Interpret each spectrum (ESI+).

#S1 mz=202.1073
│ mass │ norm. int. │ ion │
│ 72.0448 │ 127 │ C3H6NO+ │
│ 73.0287 │ 135 │ C3H5O2+ │
│ 85.0648 │ 74 │ C5H9O+ │
│ 86.0964 │ 101 │ C5H12N+ │
│ 95.0491 │ 121 │ C6H7O+ │
│ 98.0236 │ 229 │ C4H4NO2+ │
│ 100.0392 │ 106 │ C4H6NO2+ │
│ 116.0342 │ 300 │ C4H6NO3+ loss of C5H10O │
│ 124.0757 │ 297 │ C7H10NO+ loss of C2H6O3 │
│ 142.0862 │ 334 │ C7H12NO2+ loss of C2H4O2 │
│ 156.1379 │ 74 │  │
│ 160.0970 │ 115 │ C7H14NO3+ loss of C2H2O │
│ 184.0968 │ 385 │ C9H14NO3+ loss of H2O │
│ 202.1073 │ 999 │ C9H16NO4+ (precursor) │
Interpretation: Composition C9H16NO4+; not identified further. Likely class: Organooxygen compounds. Confidence 1.00. Retention 0.5 min.

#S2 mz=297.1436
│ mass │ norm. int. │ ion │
│ 70.0654 │ 173 │ C4H8N+ │
│ 72.0808 │ 54 │ C4H10N+ │
│ 82.0654 │ 59 │ C5H8N+ │
│ 84.0808 │ 349 │ C5H10N+ │
│ 87.0441 │ 54 │ C4H7O2+ │
│ 110.0713 │ 133 │  │
│ 129.1391 │ 52 │ C7H17N2+ │
│ 130.0861 │ 128 │ C6H12NO2+ │
│ 137.0596 │ 132 │ C8H9O2+ │
│ 192.1024 │ 176 │ C11H14NO2+ │
│ 253.1548 │ 69 │ C13H21N2O3+ loss of CO2 │
│ 278.1389 │ 78 │  │
│ 279.1349 │ 60 │ C14H19N2O4+ loss of H2O │
│ 297.1445 │ 999 │ C14H21N2O5+ (precursor) │
Interpretation: Ion formula probably C14H21N2O5+. Confidence 0.55. Retention 0.5 min.

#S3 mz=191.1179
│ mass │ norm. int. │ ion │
│ 66.0455 │ 20 │  │
│ 70.0657 │ 31 │ C4H8N+ │
│ 84.0807 │ 42 │ C5H10N+ │
│ 84.8801 │ 26 │  │
│ 130.1226 │ 178 │  │
│ 139.9827 │ 36 │  │
│ 145.0658 │ 27 │  │
│ 145.0763 │ 158 │ C9H9N2+ loss of C2H6O │
│ 146.0596 │ 199 │ C9H8NO+ loss of C2H7N │
│ 149.1079 │ 45 │ C9H13N2+ loss of C2H2O │
│ 163.0867 │ 55 │ C9H11N2O+ loss of C2H4 │
│ 164.0716 │ 38 │  │
│ 172.9427 │ 31 │  │
│ 191.1180 │ 999 │ C11H15N2O+ (precursor) │
Interpretation: Composition C11H15N2O+; not identified further. Confidence 0.99. Retention 0.6 min.

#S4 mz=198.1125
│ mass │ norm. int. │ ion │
│ 55.0184 │ 157 │ C3H3O+ │
│ 70.0655 │ 642 │ C4H8N+ │
│ 74.0968 │ 140 │ C4H12N+ │
│ 84.0809 │ 130 │ C5H10N+ │
│ 111.0921 │ 134 │  │
│ 114.0551 │ 113 │ C5H8NO2+ loss of C5H8O │
│ 116.0704 │ 123 │ C5H10NO2+ loss of C5H6O │
│ 124.0758 │ 338 │ C7H10NO+ loss of C3H6O2 │
│ 136.0756 │ 117 │ C8H10NO+ loss of C2H6O2 │
│ 152.0711 │ 202 │ C8H10NO2+ loss of C2H6O │
│ 152.1073 │ 112 │ C9H14NO+ loss of CH2O2 │
│ 170.0814 │ 425 │ C8H12NO3+ loss of C2H4 │
│ 174.9854 │ 356 │  │
│ 198.1126 │ 999 │ C10H16NO3+ (precursor) │
Interpretation: Composition C10H16NO3+; not identified further. Confidence 1.00. Retention 0.6 min.

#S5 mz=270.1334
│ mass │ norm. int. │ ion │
│ 55.0546 │ 18 │ C4H7+ │
│ 67.0546 │ 21 │ C5H7+ │
│ 70.0653 │ 52 │ C4H8N+ │
│ 84.0806 │ 27 │ C5H10N+ │
│ 85.0650 │ 114 │ C5H9O+ │
│ 101.0595 │ 22 │ C5H9O2+ │
│ 110.0709 │ 14 │  │
│ 125.0470 │ 17 │  │
│ 140.0706 │ 323 │ C7H10NO2+ │
│ 169.0974 │ 45 │  │
│ 222.1123 │ 18 │ C12H16NO3+ loss of CH4O2 │
│ 224.1280 │ 303 │ C12H18NO3+ loss of CH2O2 │
│ 225.1308 │ 16 │  │
│ 270.1330 │ 999 │ C13H20NO5+ (precursor) │
Interpretation: Ion formula probably C13H20NO5+. Confidence 0.82. Retention 0.7 min.

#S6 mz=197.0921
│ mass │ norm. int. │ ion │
│ 70.0654 │ 214 │ C4H8N+ │
│ 113.9642 │ 63 │  │
│ 131.9740 │ 64 │  │
│ 133.1001 │ 61 │  │
│ 136.0758 │ 999 │ C8H10NO+ loss of CH3NO2 │
│ 151.0751 │ 72 │  │
│ 151.0866 │ 100 │ C8H11N2O+ loss of CH2O2 │
│ 153.1031 │ 92 │ C8H13N2O+ loss of CO2 │
│ 154.0856 │ 151 │ C8H12NO2+ loss of HNCO │
│ 161.0703 │ 94 │ C9H9N2O+ loss of 2 H2O │
│ 174.9848 │ 109 │  │
│ 179.0815 │ 152 │ C9H11N2O2+ loss of H2O │
│ 180.0662 │ 90 │ C9H10NO3+ loss of NH3 │
│ 197.0933 │ 232 │ C9H13N2O3+ (precursor) │
Interpretation: Composition C9H13N2O3+; not identified further. Confidence 1.00. Retention 0.8 min.

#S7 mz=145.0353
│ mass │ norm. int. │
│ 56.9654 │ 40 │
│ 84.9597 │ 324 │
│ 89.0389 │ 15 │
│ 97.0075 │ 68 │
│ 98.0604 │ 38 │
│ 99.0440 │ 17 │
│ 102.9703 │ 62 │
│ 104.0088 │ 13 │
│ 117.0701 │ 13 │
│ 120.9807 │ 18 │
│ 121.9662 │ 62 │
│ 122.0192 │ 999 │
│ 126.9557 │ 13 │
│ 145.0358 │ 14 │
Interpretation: No confident match or formula. Retention 1.1 min.

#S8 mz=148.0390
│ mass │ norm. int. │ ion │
│ 65.0390 │ 115 │ C5H5+ loss of C3HNO2 │
│ 71.9296 │ 63 │  │
│ 89.9399 │ 177 │  │
│ 92.0494 │ 999 │ C6H6N+ loss of C2O2 │
│ 97.0077 │ 164 │  │
│ 107.9503 │ 211 │  │
│ 110.0600 │ 225 │  │
│ 120.0443 │ 71 │ C7H6NO+ loss of CO │
│ 125.9610 │ 241 │  │
│ 130.0079 │ 45 │  │
│ 130.0288 │ 286 │  │
│ 130.9666 │ 242 │  │
│ 138.0551 │ 134 │  │
│ 148.0392 │ 892 │ C8H6NO2+ (precursor) │
Interpretation: Composition C8H6NO2+; not identified further. Confidence 0.99. Retention 1.6 min.
Possible structures for C8H7NO3 [M+H-H2O]+ (probability): Formylanthranilic acid, O=CNc1ccccc1C(=O)O: 24%; Isatinic acid, Nc1ccccc1C(=O)C(=O)O: 3%; not listed: 73%

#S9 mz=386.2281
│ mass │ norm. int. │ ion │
│ 69.8928 │ 16 │  │
│ 95.0602 │ 33 │ C5H7N2+ │
│ 110.0712 │ 372 │ C5H8N3+ │
│ 156.0772 │ 131 │ C6H10N3O2+ │
│ 340.2222 │ 245 │ C17H30N3O4+ loss of CH2O2 │
│ 386.2284 │ 999 │ C18H32N3O6+ (precursor) │
Interpretation: Ion formula probably C18H32N3O6+. Likely class: Carboxylic acids and derivatives. Confidence 0.62. Retention 1.6 min.

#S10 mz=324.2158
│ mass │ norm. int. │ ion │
│ 66.9435 │ 27 │  │
│ 84.0806 │ 38 │ C5H10N+ │
│ 94.1017 │ 32 │  │
│ 97.0646 │ 51 │ C6H9O+ │
│ 123.1159 │ 43 │ C9H15+ │
│ 148.1115 │ 33 │ C10H14N+ │
│ 282.0314 │ 36 │  │
│ 306.2054 │ 452 │ C18H28NO3+ loss of H2O │
│ 324.2167 │ 999 │ C18H30NO4+ (precursor) │
Interpretation: Composition C18H30NO4+; not identified further. Confidence 0.98. Retention 1.7 min.

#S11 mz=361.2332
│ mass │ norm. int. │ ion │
│ 84.0809 │ 999 │ C5H10N+ │
│ 89.0545 │ 57 │  │
│ 103.8857 │ 52 │  │
│ 130.0863 │ 639 │ C6H12NO2+ │
│ 172.1333 │ 92 │ C9H18NO2+ │
│ 202.2520 │ 59 │  │
│ 282.0274 │ 68 │  │
│ 301.2115 │ 492 │ C15H29N2O4+ loss of C2H4O2 │
│ 316.2118 │ 91 │ C16H30NO5+ loss of CH3NO │
│ 361.2339 │ 830 │ C17H33N2O6+ (precursor) │
Interpretation: C17H33N2O6+; most likely C17H32N2O6 as [M+H]+. No structure assigned. Likely class: Carboxylic acids and derivatives. Confidence 0.93. Retention 1.7 min.

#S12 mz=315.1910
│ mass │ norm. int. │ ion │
│ 74.0501 │ 55 │  │
│ 237.1602 │ 244 │ C13H21N2O2+ loss of C2H6O3 │
│ 244.0894 │ 68 │  │
│ 279.1706 │ 79 │ C15H23N2O3+ loss of 2 H2O │
│ 287.9975 │ 73 │  │
│ 297.1814 │ 301 │ C15H25N2O4+ loss of H2O │
│ 315.1913 │ 999 │ C15H27N2O5+ (precursor) │
Interpretation: Composition C15H27N2O5+; not identified further. Confidence 0.99. Retention 1.8 min.

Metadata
Species: Mus musculus
Acquired on: Q Exactive
Sleep: ad libitum
Extract: methanol-water (1:1)
Strain: C57BL/6N
Material: stool
Treatment: BBS (control)
Method: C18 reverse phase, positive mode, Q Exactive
Latitude and longitude as deposited: 42.06 N, 87.67 W
Time: surgery
Project: ONR Primary - Stool
MassIVE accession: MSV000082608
